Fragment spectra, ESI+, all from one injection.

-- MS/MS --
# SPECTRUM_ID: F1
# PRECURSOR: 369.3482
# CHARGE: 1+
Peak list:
1) 369.349 : 100 C27H45+ (precursor)
2) 287.271 : 6 C21H35+ (loss of C6H10)
3) 273.256 : 6 C20H33+ (loss of C7H12)
4) 259.240 : 9 C19H31+ (loss of C8H14)
5) 257.225 : 7 C19H29+ (loss of C8H16)
6) 243.209 : 8 C18H27+ (loss of C9H18)
7) 233.225 : 6 C17H29+ (loss of C10H16)
8) 229.193 : 5 C17H25+ (loss of C10H20)
9) 215.178 : 8 C16H23+ (loss of C11H22)
10) 203.178 : 7 C15H23+ (loss of C12H22)
11) 189.162 : 8 C14H21+ (loss of C13H24)
12) 175.147 : 11 C13H19+ (loss of C14H26)
13) 163.147 : 6 C12H19+
14) 161.131 : 23 C12H17+
15) 149.131 : 10 C11H17+
16) 147.116 : 23 C11H15+
17) 135.116 : 17 C10H15+
18) 133.100 : 4 C10H13+
19) 123.116 : 7 C9H15+
20) 121.100 : 6 C9H13+
21) 109.101 : 12 C8H13+
22) 95.085 : 10 C7H11+
Result: Composition C27H45+; not identified further. Class: Steroids and steroid derivatives. Eluted at 3017 s.

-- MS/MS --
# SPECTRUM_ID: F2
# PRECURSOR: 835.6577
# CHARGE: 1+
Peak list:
1) 776.588 : 29 C44H84NNaO6P+ (loss of C3H9N)
2) 652.597 : 100
3) 146.981 : 13 C2H5NaO4P+
Result: [M+Na]+ of SM 42:2;O2, C47H93N2O6P. Eluted at 3647 s.

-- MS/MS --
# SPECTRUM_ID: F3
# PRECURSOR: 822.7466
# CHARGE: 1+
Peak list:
1) 605.545 : 6 C39H73O4+
2) 577.515 : 71 C37H69O4+
3) 551.500 : 14 C35H67O4+
4) 549.484 : 100 C35H65O4+
5) 523.469 : 78 C33H63O4+
6) 521.453 : 6 C33H61O4+
7) 265.251 : 13 C18H33O+
8) 247.240 : 4 C18H31+
9) 239.235 : 11 C16H31O+
10) 211.204 : 10 C14H27O+
11) 137.132 : 5 C10H17+
12) 135.116 : 6 C10H15+
13) 123.116 : 10 C9H15+
14) 121.100 : 6 C9H13+
15) 111.116 : 6 C8H15+
16) 109.101 : 15 C8H13+
17) 97.101 : 10 C7H13+
18) 95.085 : 20 C7H11+
Result: Level 3: TG 48:1 | C51H96O6 | [M+NH4]+. Eluted at 4197 s.

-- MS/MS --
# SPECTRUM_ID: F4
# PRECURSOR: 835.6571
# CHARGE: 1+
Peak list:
1) 776.588 : 34 C44H84NNaO6P+ (loss of C3H9N)
2) 652.597 : 100
3) 184.072 : 5
4) 146.981 : 11 C2H5NaO4P+
Result: [M+Na]+ of SM 42:2;O2, C47H93N2O6P. Eluted at 3705 s.

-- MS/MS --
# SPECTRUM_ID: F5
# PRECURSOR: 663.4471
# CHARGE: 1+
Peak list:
1) 607.387 : 8 C38H56O4P+ (loss of C4H8)
2) 551.324 : 46 C34H48O4P+ (loss of C8H16)
3) 495.263 : 100 C30H40O4P+ (loss of C12H24)
4) 439.200 : 20 C26H32O4P+
Result: [M+H]+, C42H63O4P, CC(C)(C)c1ccc(OP(=O)(Oc2ccc(C(C)(C)C)cc2C(C)(C)C)Oc2ccc(C(C)(C)C)cc2C(C)(C)C)c(C(C)(C)C)c1, Tris(2,4-di-tert-butylphenyl)phosphate [level 2]. Eluted at 4491 s.

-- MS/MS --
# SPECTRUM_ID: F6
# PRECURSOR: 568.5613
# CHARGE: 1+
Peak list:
1) 550.552 : 95 C36H72NO2+ (loss of H2O)
2) 532.542 : 9 C36H70NO+ (loss of 2 H2O)
3) 302.303 : 7 C18H40NO2+
4) 284.293 : 100 C18H38NO+
5) 266.282 : 36 C18H36N+
6) 109.101 : 5 C8H13+
7) 95.085 : 6 C7H11+
Result: C36H73NO3, seen as [M+H]+: Cer 36:0;O2. Eluted at 3547 s.

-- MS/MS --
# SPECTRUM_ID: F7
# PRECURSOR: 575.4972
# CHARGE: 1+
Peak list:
1) 575.500 : 52 C37H67O4+ (precursor)
2) 263.235 : 25 C18H31O+
3) 239.235 : 9 C16H31O+
4) 175.147 : 9 C13H19+
5) 163.147 : 9 C12H19+
6) 161.132 : 10 C12H17+
7) 151.147 : 7 C11H19+
8) 149.131 : 10 C11H17+
9) 147.116 : 10 C11H15+
10) 137.132 : 19 C10H17+
11) 135.116 : 17 C10H15+
12) 133.100 : 11 C10H13+
13) 123.116 : 34 C9H15+
14) 121.100 : 21 C9H13+
15) 119.085 : 8 C9H11+
16) 111.116 : 7 C8H15+
17) 109.101 : 62 C8H13+
18) 107.085 : 15 C8H11+
19) 97.101 : 20 C7H13+
20) 95.085 : 100 C7H11+
21) 93.069 : 18 C7H9+
22) 91.054 : 7 C7H7+
Result: Ion C37H67O4+, likely [M+H-H2O]+ of C37H68O5; structure open. Eluted at 4205 s.

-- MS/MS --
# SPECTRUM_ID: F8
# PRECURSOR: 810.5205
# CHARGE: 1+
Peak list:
1) 625.514 : 61
2) 339.287 : 40 C21H39O3+
3) 265.251 : 6 C18H33O+
4) 203.178 : 5 C15H23+
5) 184.072 : 100
6) 135.116 : 4 C10H15+
7) 133.101 : 4 C10H13+
8) 121.100 : 7 C9H13+
9) 119.085 : 7 C9H11+
10) 109.101 : 5 C8H13+
11) 95.085 : 11 C7H11+
12) 91.054 : 7 C7H7+
Result: Fragments are those of a phosphatidylserine. Mass fits PS 38:5, C44H76NO10P, as [M+H]+. Eluted at 2654 s.

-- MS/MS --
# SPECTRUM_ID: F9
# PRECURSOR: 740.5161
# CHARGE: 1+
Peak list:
1) 599.500 : 14 C39H67O4+ (loss of C2H8NO4P)
2) 330.277 : 14 C22H36NO+
3) 313.272 : 100 C19H37O3+
4) 282.277 : 10 C18H36NO+
5) 239.235 : 10 C16H31O+
6) 203.178 : 20 C15H23+
7) 184.072 : 33 C5H15NO4P+
8) 147.116 : 10 C11H15+
9) 145.100 : 10 C11H13+
10) 133.100 : 22 C10H13+
11) 131.085 : 13 C10H11+
12) 123.116 : 14 C9H15+
13) 121.100 : 13 C9H13+
14) 119.085 : 38 C9H11+
15) 117.069 : 9 C9H9+
16) 109.101 : 31 C8H13+
17) 107.085 : 13 C8H11+
18) 105.069 : 26 C8H9+
19) 97.101 : 14 C7H13+
20) 95.085 : 51 C7H11+
21) 93.069 : 22 C7H9+
22) 91.054 : 38 C7H7+
Result: Composition C41H75NO8P+; not identified further. Class: Glycerophospholipids. Eluted at 3172 s.

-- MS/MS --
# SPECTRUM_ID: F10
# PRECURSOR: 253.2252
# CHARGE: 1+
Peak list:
1) 253.226 : 100 C15H29N2O+ (precursor)
2) 236.199 : 16 C15H26NO+ (loss of NH3)
3) 235.215 : 7 C15H27N2+ (loss of H2O)
4) 196.168 : 55 C12H22NO+ (loss of C3H7N)
5) 178.158 : 13 C12H20N+ (loss of C3H9NO)
6) 168.983 : 9
7) 156.137 : 3 C9H18NO+ (loss of C6H11N)
8) 139.111 : 12 C9H15O+ (loss of C6H14N2)
9) 138.127 : 18 C9H16N+ (loss of C6H13NO)
10) 108.926 : 6
11) 98.096 : 16 C6H12N+ (loss of C9H17NO)
Result: Composition C15H29N2O+; not identified further. Eluted at 4463 s.

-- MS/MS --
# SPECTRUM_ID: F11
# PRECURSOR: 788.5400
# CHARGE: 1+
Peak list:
1) 770.709 : 10
2) 647.534 : 21 C37H76O6P+ (loss of C5H3NO4)
3) 603.533 : 32 C39H71O4+ (loss of C3H8NO6P)
4) 602.550 : 6
5) 601.605 : 9
6) 184.009 : 100
Result: [M+H]+ of PS 36:2, C42H78NO10P (rule-based lipid annotation). Eluted at 2581 s.

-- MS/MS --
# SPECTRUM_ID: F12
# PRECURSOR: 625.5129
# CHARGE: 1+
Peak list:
1) 625.515 : 100 C41H69O4+ (precursor)
2) 339.287 : 14 C21H39O3+
3) 239.236 : 15 C16H31O+
4) 201.163 : 13 C15H21+
5) 159.116 : 16 C12H15+
6) 147.116 : 14 C11H15+
7) 145.100 : 27 C11H13+
8) 135.116 : 19 C10H15+
9) 133.100 : 27 C10H13+
10) 131.085 : 43 C10H11+
11) 129.069 : 13 C10H9+
12) 123.116 : 19 C9H15+
13) 121.101 : 20 C9H13+
14) 119.085 : 38 C9H11+
15) 117.069 : 27 C9H9+
16) 109.101 : 43 C8H13+
17) 107.085 : 18 C8H11+
18) 105.069 : 33 C8H9+
19) 97.101 : 17 C7H13+
20) 95.085 : 69 C7H11+
21) 93.069 : 32 C7H9+
22) 91.054 : 45 C7H7+
Result: Ion C41H69O4+, likely [M+H-H2O]+ of C41H70O5; structure open. Eluted at 2634 s.

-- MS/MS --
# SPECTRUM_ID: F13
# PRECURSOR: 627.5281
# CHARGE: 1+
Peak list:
1) 627.531 : 34 C41H71O4+ (precursor)
2) 395.312 : 9 C24H43O4+
3) 341.303 : 100 C21H41O3+
4) 203.178 : 20 C15H23+
5) 171.115 : 6 C13H15+
6) 157.100 : 6 C12H13+
7) 147.116 : 9 C11H15+
8) 145.100 : 8 C11H13+
9) 133.100 : 24 C10H13+
10) 131.085 : 12 C10H11+
11) 123.116 : 12 C9H15+
12) 121.100 : 10 C9H13+
13) 119.085 : 29 C9H11+
14) 117.069 : 11 C9H9+
15) 111.116 : 7 C8H15+
16) 109.101 : 23 C8H13+
17) 107.085 : 12 C8H11+
18) 105.069 : 21 C8H9+
19) 97.101 : 13 C7H13+
20) 95.085 : 41 C7H11+
21) 93.069 : 18 C7H9+
22) 91.054 : 29 C7H7+
Result: Ion C41H71O4+, likely [M+H-H2O]+ of C41H72O5; structure open. Class: Glycerolipids. Eluted at 2980 s.

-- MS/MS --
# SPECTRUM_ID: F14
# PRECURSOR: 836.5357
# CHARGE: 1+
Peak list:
1) 731.315 : 4
2) 651.530 : 100
3) 385.269 : 7 C18H42O6P+
4) 354.299 : 4 C21H40NO3+
5) 341.302 : 24 C21H41O3+
6) 201.162 : 5 C15H21+
7) 184.073 : 14
8) 161.133 : 5
9) 147.115 : 5
10) 145.101 : 6 C11H13+
11) 133.101 : 10 C10H13+
12) 131.085 : 14 C10H11+
13) 129.069 : 5 C10H9+
14) 119.085 : 9 C9H11+
15) 117.069 : 10 C9H9+
16) 109.101 : 7 C8H13+
17) 107.086 : 8 C8H11+
18) 105.070 : 10 C8H9+
19) 97.101 : 6 C7H13+
20) 95.085 : 14 C7H11+
21) 93.069 : 9 C7H9+
22) 91.054 : 14 C7H7+
Result: phosphatidylserine; PS 40:6; C46H78NO10P; [M+H]+. Eluted at 2914 s.

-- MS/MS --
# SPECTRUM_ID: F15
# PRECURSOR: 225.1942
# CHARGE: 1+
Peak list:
1) 225.194 : 100 C13H25N2O+ (precursor)
2) 208.168 : 38 C13H22NO+ (loss of NH3)
3) 207.184 : 22 C13H23N2+ (loss of H2O)
4) 207.148 : 9
5) 182.153 : 77 C11H20NO+ (loss of C2H5N)
6) 179.153 : 9 C11H19N2+ (loss of C2H6O)
7) 168.137 : 69 C10H18NO+ (loss of C3H7N)
8) 165.127 : 11 C11H17O+ (loss of C2H8N2)
9) 164.142 : 19 C11H18N+ (loss of C2H7NO)
10) 151.122 : 9 C9H15N2+ (loss of C4H10O)
11) 150.127 : 11 C10H16N+ (loss of C3H9NO)
12) 139.111 : 21 C9H15O+ (loss of C4H10N2)
13) 138.127 : 8 C9H16N+ (loss of C4H9NO)
14) 125.095 : 77 C8H13O+ (loss of C5H12N2)
15) 124.111 : 36 C8H14N+ (loss of C5H11NO)
16) 122.096 : 14 C8H12N+ (loss of C5H13NO)
17) 113.059 : 6
18) 110.096 : 6 C7H12N+ (loss of C6H13NO)
19) 108.080 : 6 C7H10N+ (loss of C6H15NO)
20) 107.085 : 4 C8H11+ (loss of C5H14N2O)
21) 98.096 : 4 C6H12N+ (loss of C7H13NO)
22) 95.085 : 4 C7H11+ (loss of C6H14N2O)
Result: Ion C13H25N2O+, likely [M+H]+ of C13H24N2O; structure open. Eluted at 4486 s.

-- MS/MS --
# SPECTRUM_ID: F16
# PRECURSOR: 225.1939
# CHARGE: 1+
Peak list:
1) 225.194 : 100 C13H25N2O+ (precursor)
2) 208.168 : 12 C13H22NO+ (loss of NH3)
3) 207.184 : 14 C13H23N2+ (loss of H2O)
4) 207.148 : 2
5) 183.111 : 1
6) 182.153 : 22 C11H20NO+ (loss of C2H5N)
7) 179.153 : 2 C11H19N2+ (loss of C2H6O)
8) 168.137 : 23 C10H18NO+ (loss of C3H7N)
9) 165.135 : 2
10) 164.142 : 5 C11H18N+ (loss of C2H7NO)
11) 151.122 : 2 C9H15N2+ (loss of C4H10O)
12) 150.127 : 3 C10H16N+ (loss of C3H9NO)
13) 142.122 : 1 C8H16NO+ (loss of C5H9N)
14) 139.111 : 3 C9H15O+ (loss of C4H10N2)
15) 138.127 : 2 C9H16N+ (loss of C4H9NO)
16) 125.095 : 8 C8H13O+ (loss of C5H12N2)
17) 124.111 : 9 C8H14N+ (loss of C5H11NO)
18) 122.096 : 3 C8H12N+ (loss of C5H13NO)
19) 113.059 : 1
20) 110.096 : 2 C7H12N+ (loss of C6H13NO)
Result: Ion C13H25N2O+, likely [M+H]+ of C13H24N2O; structure open. Eluted at 4548 s.

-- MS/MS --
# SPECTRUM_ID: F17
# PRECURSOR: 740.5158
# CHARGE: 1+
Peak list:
1) 599.498 : 100 C39H67O4+ (loss of C2H8NO4P)
2) 330.277 : 5 C22H36NO+
3) 313.271 : 61 C19H37O3+
4) 239.235 : 4 C16H31O+
5) 203.178 : 9 C15H23+
6) 184.072 : 16 C5H15NO4P+
7) 119.085 : 4 C9H11+
8) 109.100 : 4 C8H13+
9) 95.085 : 6 C7H11+
Result: Composition C41H75NO8P+; not identified further. Class: Glycerophospholipids. Eluted at 3231 s.

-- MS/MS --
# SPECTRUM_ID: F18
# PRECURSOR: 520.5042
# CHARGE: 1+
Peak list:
1) 520.506 : 6 C34H66NO2+ (precursor)
2) 282.277 : 20 C18H36NO+
3) 264.267 : 100 C18H34N+
4) 252.267 : 12 C17H34N+
Result: [M+H-H2O]+ of Cer 18:1;O2/16:0, C34H67NO3 (rule-based lipid annotation). Eluted at 3307 s.

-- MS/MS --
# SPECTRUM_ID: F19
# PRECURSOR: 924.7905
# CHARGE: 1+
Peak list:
1) 651.529 : 84 C43H71O4+
2) 627.530 : 100 C41H71O4+
3) 625.514 : 61 C41H69O4+
4) 601.515 : 56 C39H69O4+
5) 577.514 : 32 C37H69O4+
6) 575.499 : 77 C37H67O4+
7) 315.266 : 27 C22H35O+
8) 263.235 : 22 C18H31O+
9) 203.178 : 26 C15H23+
10) 147.116 : 22 C11H15+
11) 145.100 : 23 C11H13+
12) 135.116 : 39 C10H15+
13) 133.100 : 38 C10H13+
14) 123.116 : 33 C9H15+
15) 121.100 : 47 C9H13+
16) 119.085 : 31 C9H11+
17) 109.101 : 56 C8H13+
18) 107.085 : 26 C8H11+
19) 105.069 : 31 C8H9+
20) 95.085 : 89 C7H11+
21) 93.069 : 31 C7H9+
22) 91.054 : 31 C7H7+
Result: Level 3: TG 56:6 | C59H102O6 | [M+NH4]+. Eluted at 4189 s.

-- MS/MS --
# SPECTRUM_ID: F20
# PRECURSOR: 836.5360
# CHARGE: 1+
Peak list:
1) 651.528 : 95
2) 365.303 : 7 C23H41O3+
3) 352.284 : 7 C21H38NO3+
4) 339.285 : 8 C21H39O3+
5) 265.251 : 7 C18H33O+
6) 247.242 : 4 C18H31+
7) 184.072 : 100
8) 145.100 : 4 C11H13+
9) 135.115 : 7 C10H15+
10) 133.101 : 4 C10H13+
11) 131.084 : 6 C10H11+
12) 121.100 : 11 C9H13+
13) 119.085 : 7 C9H11+
14) 117.070 : 6 C9H9+
15) 109.100 : 7 C8H13+
16) 107.084 : 7 C8H11+
17) 105.069 : 8 C8H9+
18) 95.085 : 13 C7H11+
19) 93.069 : 7 C7H9+
20) 91.053 : 5 C7H7+
Result: Fragments are those of a phosphatidylserine. Mass fits PS 40:6, C46H78NO10P, as [M+H]+. Sum composition; the individual chains are not resolved. Eluted at 2722 s.

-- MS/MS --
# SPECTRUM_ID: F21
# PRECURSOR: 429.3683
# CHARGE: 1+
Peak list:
1) 429.370 : 88 C29H49O2+ (precursor)
2) 411.360 : 5 C29H47O+ (loss of H2O)
3) 401.339 : 7 C27H45O2+ (loss of C2H4)
4) 303.230 : 5 C20H31O2+ (loss of C9H18)
5) 233.152 : 5 C15H21O2+ (loss of C14H28)
6) 219.137 : 9 C14H19O2+
7) 205.121 : 12 C13H17O2+
8) 191.105 : 8 C12H15O2+
9) 177.090 : 6 C11H13O2+
10) 175.111 : 6 C12H15O+
11) 165.090 : 100 C10H13O2+
12) 163.111 : 20 C11H15O+
13) 149.095 : 5 C10H13O+
Result: Composition C29H49O2+; not identified further. Class: Prenol lipids. Eluted at 3365 s.

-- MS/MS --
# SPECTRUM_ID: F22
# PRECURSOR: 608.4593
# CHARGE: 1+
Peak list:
1) 608.461 : 20 C32H67NO7P+ (precursor)
2) 590.450 : 11 C32H65NO6P+ (loss of H2O)
3) 184.072 : 100 C5H15NO4P+
4) 104.106 : 58 C5H14NO+
Result: lysophosphatidylcholine; LPC 24:0; C32H66NO7P; [M+H]+. Eluted at 2747 s.

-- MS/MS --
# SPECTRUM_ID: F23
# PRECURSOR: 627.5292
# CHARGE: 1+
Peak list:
1) 627.530 : 30 C41H71O4+ (precursor)
2) 395.312 : 9 C24H43O4+
3) 341.303 : 100 C21H41O3+
4) 267.266 : 7 C18H35O+
5) 203.178 : 18 C15H23+
6) 171.116 : 7 C13H15+
7) 157.100 : 7 C12H13+
8) 147.116 : 8 C11H15+
9) 145.100 : 6 C11H13+
10) 133.100 : 21 C10H13+
11) 131.085 : 13 C10H11+
12) 123.116 : 11 C9H15+
13) 121.101 : 10 C9H13+
14) 119.085 : 28 C9H11+
15) 117.069 : 10 C9H9+
16) 109.101 : 20 C8H13+
17) 107.085 : 10 C8H11+
18) 105.069 : 19 C8H9+
19) 97.101 : 13 C7H13+
20) 95.085 : 39 C7H11+
21) 93.069 : 18 C7H9+
22) 91.054 : 25 C7H7+
Result: Ion C41H71O4+, likely [M+H-H2O]+ of C41H72O5; structure open. Class: Glycerolipids. Eluted at 2917 s.

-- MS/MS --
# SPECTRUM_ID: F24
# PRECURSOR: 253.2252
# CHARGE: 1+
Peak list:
1) 253.226 : 42 C15H29N2O+ (precursor)
2) 236.199 : 23 C15H26NO+ (loss of NH3)
3) 196.168 : 100 C12H22NO+ (loss of C3H7N)
4) 194.152 : 4 C12H20NO+ (loss of C3H9N)
5) 179.142 : 10 C12H19O+ (loss of C3H10N2)
6) 178.158 : 32 C12H20N+ (loss of C3H9NO)
7) 168.983 : 6
8) 139.111 : 64 C9H15O+ (loss of C6H14N2)
9) 138.127 : 32 C9H16N+ (loss of C6H13NO)
10) 132.962 : 5
11) 121.100 : 7 C9H13+ (loss of C6H16N2O)
12) 108.926 : 25
13) 98.096 : 87 C6H12N+ (loss of C9H17NO)
14) 95.085 : 7 C7H11+ (loss of C8H18N2O)
Result: Composition C15H29N2O+; not identified further. Eluted at 4403 s.

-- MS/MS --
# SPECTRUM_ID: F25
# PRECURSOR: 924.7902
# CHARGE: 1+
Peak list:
1) 651.530 : 95 C43H71O4+
2) 627.529 : 47 C41H71O4+
3) 625.514 : 65 C41H69O4+
4) 603.532 : 52 C39H71O4+
5) 579.529 : 67 C37H71O4+
6) 577.515 : 70 C37H69O4+
7) 203.178 : 36 C15H23+
8) 201.162 : 34 C15H21+
9) 184.072 : 90
10) 145.100 : 32 C11H13+
11) 135.116 : 45 C10H15+
12) 133.100 : 36 C10H13+
13) 131.085 : 60 C10H11+
14) 123.116 : 41 C9H15+
15) 121.100 : 54 C9H13+
16) 119.085 : 48 C9H11+
17) 109.100 : 81 C8H13+
18) 107.085 : 32 C8H11+
19) 105.069 : 39 C8H9+
20) 95.085 : 100 C7H11+
21) 93.069 : 45 C7H9+
22) 91.054 : 43 C7H7+
Result: triacylglycerol; TG 56:6; C59H102O6; [M+NH4]+. Eluted at 4482 s.

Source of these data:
Organism: Mus musculus
Strain: C57BL/6J
Method: LC-MS/MS lipidomics, HSS T3 column, Velos Orbitrap, positive mode
Material: lung
Data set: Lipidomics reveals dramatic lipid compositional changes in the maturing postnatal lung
